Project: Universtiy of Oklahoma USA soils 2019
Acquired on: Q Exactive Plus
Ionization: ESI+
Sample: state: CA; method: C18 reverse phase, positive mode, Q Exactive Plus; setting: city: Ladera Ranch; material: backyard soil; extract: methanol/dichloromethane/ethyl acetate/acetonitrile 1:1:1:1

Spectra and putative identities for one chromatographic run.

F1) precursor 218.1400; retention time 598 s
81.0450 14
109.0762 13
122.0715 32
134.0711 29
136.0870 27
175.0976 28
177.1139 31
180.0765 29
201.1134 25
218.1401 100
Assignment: Tentative composition C11H16N5+. Estimated probability 0.54.
Fragment ions: 218.1401 = precursor; 201.1134 = C11H13N4+ (NH3 lost); 175.0976 = C9H11N4+ (C2H5N lost); 136.0870 = C7H10N3+ (C4H6N2 lost); 134.0711 = C7H8N3+ (C4H8N2 lost); 122.0715 = C6H8N3+ (C5H8N2 lost); 109.0762 = C6H9N2+ (C5H7N3 lost); 81.0450 = C4H5N2+ (C7H11N3 lost)

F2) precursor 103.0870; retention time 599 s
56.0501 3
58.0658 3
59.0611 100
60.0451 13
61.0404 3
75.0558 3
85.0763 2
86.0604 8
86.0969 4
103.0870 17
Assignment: C4H11N2O+; most likely C4H10N2O as [M+H]+. No structure assigned. Estimated probability 0.92.
Candidates for C4H10N2O [M+H]+, with the chance of each: 2,5-dimethyl-1,3,4-oxadiazolidine, CC1NNC(C)O1 (0.09); 3,5-dimethyl-1,2,4-oxadiazolidine, CC1NOC(C)N1 (0.03); something else (0.88)
Fragment ions: 103.0870 = precursor; 86.0604 = C4H8NO+ (NH3 lost); 60.0451 = C2H6NO+ (C2H5N lost); 59.0611 = C2H7N2+ (C2H4O lost)

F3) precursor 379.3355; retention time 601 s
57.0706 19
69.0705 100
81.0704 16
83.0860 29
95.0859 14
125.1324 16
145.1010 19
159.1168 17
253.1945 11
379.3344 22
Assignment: Composition C28H43+; not identified further. Estimated probability 1.00.
Candidates, with the chance of each: Ergosterol, CC(C)C(C)C=CC(C)C1CCC2C3=CC=C4CC(O)CCC4(C)C3CCC21C as [M+H-H2O]+ (0.26); CC(C)C(C)C=CC(C)C1CCC2C3C(O)C=C4CC(O)CCC4(C)C3CCC12C as [M+H-2H2O]+ (0.08); CC1=C(C=CC2=CCCC3(C)C2CCC3C(C)C=CC(C)C(C)C)CC(O)CC1 as [M+H-H2O]+ (0.04); ergosta-7,22-diene-3beta,6beta-diol, CC(C)C(C)C=CC(C)C1CCC2C3=CC(O)C4CC(O)CCC4(C)C3CCC21C as [M+H-2H2O]+ (0.03); something else (0.59)
Fragment ions: 379.3344 = precursor; 253.1945 = C19H25+ (C9H18 lost); 159.1168 = C12H15+; 145.1010 = C11H13+; 125.1324 = C9H17+; 95.0859 = C7H11+; 83.0860 = C6H11+; 81.0704 = C6H9+; 69.0705 = C5H9+; 57.0706 = C4H9+

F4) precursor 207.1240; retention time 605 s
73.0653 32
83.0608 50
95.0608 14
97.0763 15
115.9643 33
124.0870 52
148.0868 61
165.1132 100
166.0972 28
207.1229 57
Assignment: C10H11N3O, [M+NH4]+: CC1CC=NN1C(=O)c1cccnc1 or an isomer (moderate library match). Could also be Azolimine (Cn1c(O)cn(-c2ccccc2)c1=N).
Fragment ions: 207.1229 = precursor; 166.0972 = C8H12N3O+ (C2H3N lost); 165.1132 = C8H13N4+ (C2H2O lost); 148.0868 = C8H10N3+ (C2H5NO lost); 124.0870 = C6H10N3+ (C4H5NO lost); 83.0608 = C4H7N2+ (C6H8N2O lost)

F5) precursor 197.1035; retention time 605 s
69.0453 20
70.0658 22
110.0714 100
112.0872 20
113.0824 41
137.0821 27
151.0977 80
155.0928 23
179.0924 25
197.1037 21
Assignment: Tentative composition C8H13N4O2+. Estimated probability 0.77.
Fragment ions: 197.1037 = precursor; 179.0924 = C8H11N4O+ (H2O lost); 155.0928 = C6H11N4O+ (C2H2O lost); 151.0977 = C7H11N4+ (CH2O2 lost); 137.0821 = C6H9N4+ (C2H4O2 lost); 113.0824 = C4H9N4+ (C4H4O2 lost); 112.0872 = C5H10N3+ (C3H3NO2 lost); 110.0714 = C5H8N3+ (C3H5NO2 lost); 70.0658 = C4H8N+ (C4H5N3O2 lost); 69.0453 = C3H5N2+ (C5H8N2O2 lost)

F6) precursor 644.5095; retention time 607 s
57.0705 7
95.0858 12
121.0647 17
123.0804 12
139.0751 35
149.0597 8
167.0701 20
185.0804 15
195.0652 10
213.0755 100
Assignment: C36H70NO8+; most likely C36H66O8 as [M+NH4]+. No structure assigned. Estimated probability 0.96.
Fragment ions: 213.0755 = C10H13O5+; 195.0652 = C10H11O4+; 185.0804 = C9H13O4+; 167.0701 = C9H11O3+; 149.0597 = C9H9O2+; 139.0751 = C8H11O2+; 123.0804 = C8H11O+; 121.0647 = C8H9O+; 95.0858 = C7H11+; 57.0705 = C4H9+

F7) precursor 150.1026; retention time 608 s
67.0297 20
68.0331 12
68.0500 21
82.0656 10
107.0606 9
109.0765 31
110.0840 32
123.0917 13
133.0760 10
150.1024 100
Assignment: Composition C8H12N3+; not identified further. Estimated probability 0.97.
Fragment ions: 150.1024 = precursor; 133.0760 = C8H9N2+ (NH3 lost); 123.0917 = C7H11N2+ (HCN lost); 109.0765 = C6H9N2+ (C2H3N lost); 107.0606 = C6H7N2+ (C2H5N lost); 82.0656 = C5H8N+ (C3H4N2 lost); 68.0500 = C4H6N+ (C4H6N2 lost); 67.0297 = C3H3N2+ (C5H9N lost)

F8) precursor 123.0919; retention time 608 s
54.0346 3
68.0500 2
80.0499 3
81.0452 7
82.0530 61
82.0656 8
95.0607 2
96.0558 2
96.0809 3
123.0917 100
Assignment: C7H11N2+; most likely C7H10N2 as [M+H]+. No structure assigned. Estimated probability 0.95.
Fragment ions: 123.0917 = precursor; 96.0809 = C6H10N+ (HCN lost); 82.0656 = C5H8N+ (C2H3N lost); 81.0452 = C4H5N2+ (C3H6 lost); 80.0499 = C5H6N+ (C2H5N lost); 54.0346 = C3H4N+ (C4H7N lost)

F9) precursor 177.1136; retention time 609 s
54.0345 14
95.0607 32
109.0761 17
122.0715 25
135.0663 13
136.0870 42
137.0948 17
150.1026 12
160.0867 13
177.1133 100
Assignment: Composition C9H13N4+; not identified further. Estimated probability 1.00.
Fragment ions: 177.1133 = precursor; 160.0867 = C9H10N3+ (NH3 lost); 150.1026 = C8H12N3+ (HCN lost); 137.0948 = C7H11N3+•; 136.0870 = C7H10N3+ (C2H3N lost); 135.0663 = C6H7N4+ (C3H6 lost); 122.0715 = C6H8N3+ (C3H5N lost); 109.0761 = C6H9N2+ (C3H4N2 lost); 95.0607 = C5H7N2+ (C4H6N2 lost); 54.0345 = C3H4N+ (C6H9N3 lost)

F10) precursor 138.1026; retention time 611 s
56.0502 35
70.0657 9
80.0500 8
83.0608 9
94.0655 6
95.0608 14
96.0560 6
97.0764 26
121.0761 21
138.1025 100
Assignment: Composition C7H12N3+; not identified further. Estimated probability 1.00.
Fragment ions: 138.1025 = precursor; 121.0761 = C7H9N2+ (NH3 lost); 97.0764 = C5H9N2+ (C2H3N lost); 96.0560 = C4H6N3+ (C3H6 lost); 95.0608 = C5H7N2+ (C2H5N lost); 94.0655 = C6H8N+ (CH4N2 lost); 83.0608 = C4H7N2+ (C3H5N lost); 80.0500 = C5H6N+ (C2H6N2 lost); 70.0657 = C4H8N+ (C3H4N2 lost); 56.0502 = C3H6N+ (C4H6N2 lost)

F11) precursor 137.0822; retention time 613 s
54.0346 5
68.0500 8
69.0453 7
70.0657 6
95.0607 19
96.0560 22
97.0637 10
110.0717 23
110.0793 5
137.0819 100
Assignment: Composition C6H9N4+; not identified further. Estimated probability 1.00.
Fragment ions: 137.0819 = precursor; 110.0717 = C5H8N3+ (HCN lost); 96.0560 = C4H6N3+ (C2H3N lost); 95.0607 = C5H7N2+ (CH2N2 lost); 70.0657 = C4H8N+ (C2HN3 lost); 69.0453 = C3H5N2+ (C3H4N2 lost); 68.0500 = C4H6N+ (C2H3N3 lost); 54.0346 = C3H4N+ (C3H5N3 lost)

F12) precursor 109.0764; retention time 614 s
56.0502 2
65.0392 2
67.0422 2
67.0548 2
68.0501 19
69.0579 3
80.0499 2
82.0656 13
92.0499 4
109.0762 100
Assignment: Composition C6H9N2+; not identified further. Likely class: Organonitrogen compounds. Estimated probability 1.00.
Fragment ions: 109.0762 = precursor; 92.0499 = C6H6N+ (NH3 lost); 82.0656 = C5H8N+ (HCN lost); 80.0499 = C5H6N+ (CH3N lost); 68.0501 = C4H6N+ (C2H3N lost); 67.0548 = C5H7+ (CH2N2 lost); 65.0392 = C5H5+ (CH4N2 lost); 56.0502 = C3H6N+ (C3H3N lost)
